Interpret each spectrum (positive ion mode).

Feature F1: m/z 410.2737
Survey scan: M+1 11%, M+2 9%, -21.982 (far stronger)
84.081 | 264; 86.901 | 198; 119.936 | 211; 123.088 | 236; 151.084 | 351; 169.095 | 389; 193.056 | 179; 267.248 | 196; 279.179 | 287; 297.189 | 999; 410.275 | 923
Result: Fragment formulas: 297.189 C12H26N4NaO3+, 169.095 C6H14N2NaO2+, 151.084 C6H12N2NaO+. Ion C18H37N5NaO4+, likely [M+Na]+ of C18H37N5O4; structure open. Eluted at 15.7 min. Energy setting: 50.

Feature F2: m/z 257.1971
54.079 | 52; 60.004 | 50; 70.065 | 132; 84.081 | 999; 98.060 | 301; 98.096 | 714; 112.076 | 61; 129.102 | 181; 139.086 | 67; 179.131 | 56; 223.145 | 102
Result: Fragment formulas: 139.086 C7H11N2O+, 129.102 C6H13N2O+, 98.096 C6H12N+, 98.060 C5H8NO+, 84.081 C5H10N+, 70.065 C4H8N+. The ion is C12H25N4O2+. Eluted at 15.7 min. Energy setting: 50.

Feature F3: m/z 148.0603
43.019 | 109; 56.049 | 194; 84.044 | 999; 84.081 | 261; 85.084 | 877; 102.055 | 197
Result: Peaks explained: 102.055 C4H8NO2+, 84.044 C4H6NO+, 56.049 C3H6N+. The ion is C5H10NO4+. Possibly formed in the source. Eluted at 15.9 min. Energy setting: 50.

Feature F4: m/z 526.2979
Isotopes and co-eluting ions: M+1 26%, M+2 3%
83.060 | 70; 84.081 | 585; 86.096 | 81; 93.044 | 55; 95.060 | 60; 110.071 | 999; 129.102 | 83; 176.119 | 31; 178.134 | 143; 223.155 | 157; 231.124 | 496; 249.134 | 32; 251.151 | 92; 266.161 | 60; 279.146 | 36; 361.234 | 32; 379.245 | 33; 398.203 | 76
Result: Assigned ions: 231.124 C12H15N4O+, 110.071 C5H8N3+, 84.081 C5H10N+. Ion C23H40N7O7+, likely [M+H]+ of C23H39N7O7; structure open. Eluted at 15.9 min. Energy setting: 50.
Candidates for C23H39N7O7 [M+H]+, with the chance of each: 0.09 CCC(C)C(NC(=O)C(Cc1cnc[nH]1)NC(=O)C(N)CCCCN)C(=O)NC(CCC(=O)O)C(=O)O (in silico) | 0.08 CC(C)CC(NC(=O)C(Cc1cnc[nH]1)NC(=O)C(N)CCCCN)C(=O)NC(CCC(=O)O)C(=O)O (in silico) | 0.83 other

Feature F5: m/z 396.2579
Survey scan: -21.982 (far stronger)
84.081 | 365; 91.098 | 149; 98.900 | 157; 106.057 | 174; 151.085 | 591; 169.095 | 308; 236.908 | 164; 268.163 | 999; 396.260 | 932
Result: Fragments: 268.163 C11H23N3NaO3+, 151.085 C6H12N2NaO+, 84.081 C5H10N+. Ion C17H35N5NaO4+, likely [M+Na]+ of C17H35N5O4; structure open. Eluted at 15.9 min. Energy setting: 50.
Candidates for C17H35N5O4 [M+Na]+, with the chance of each: 0.25 lysylvalyllysine, CC(C)C(NC(=O)C(N)CCCCN)C(=O)NC(CCCCN)C(=O)O | 0.75 other

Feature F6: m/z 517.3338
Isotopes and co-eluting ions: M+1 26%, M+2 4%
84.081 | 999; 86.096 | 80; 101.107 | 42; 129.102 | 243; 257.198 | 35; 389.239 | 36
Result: Assigned ions: 129.102 C6H13N2O+, 84.081 C5H10N+. Ion C23H45N6O7+, likely [M+H]+ of C23H44N6O7; structure open. Eluted at 16.0 min. Energy setting: 50.

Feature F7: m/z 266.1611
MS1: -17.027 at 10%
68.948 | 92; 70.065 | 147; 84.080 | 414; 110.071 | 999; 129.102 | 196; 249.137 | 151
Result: Peaks explained: 129.102 C6H13N2O+, 110.071 C5H8N3+, 84.080 C5H10N+, 70.065 C4H8N+. The ion is C12H20N5O2+. Eluted at 16.1 min. Energy setting: 50.

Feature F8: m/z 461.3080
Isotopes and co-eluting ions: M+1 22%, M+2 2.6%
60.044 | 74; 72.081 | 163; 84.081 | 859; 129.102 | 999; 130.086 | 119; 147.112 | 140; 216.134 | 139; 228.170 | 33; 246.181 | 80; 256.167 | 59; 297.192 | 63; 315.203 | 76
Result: Fragments: 216.134 C9H18N3O3+, 147.112 C6H15N2O2+, 130.086 C6H12NO2+, 129.102 C6H13N2O+, 84.081 C5H10N+, 72.081 C4H10N+. Ion C20H41N6O6+, likely [M+H]+ of C20H40N6O6; structure open. Eluted at 16.2 min. Energy setting: 50.
Candidates for C20H40N6O6 [M+H]+, with the chance of each: 0.19 CC(C)C(NC(=O)C(CCCCN)NC(=O)C(N)CO)C(=O)NC(CCCCN)C(=O)O (in silico) | 0.81 other

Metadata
Organism: Escherichia coli
Mass spectrometer: Thermo Orbitrap Exploris 240
Run details: time: 2 h; material: culture supernatant; treatment: untreated growth control; strain: clinical isolate; timepoint: 2h; sample source: E coli bacteria medium supernatant
Study: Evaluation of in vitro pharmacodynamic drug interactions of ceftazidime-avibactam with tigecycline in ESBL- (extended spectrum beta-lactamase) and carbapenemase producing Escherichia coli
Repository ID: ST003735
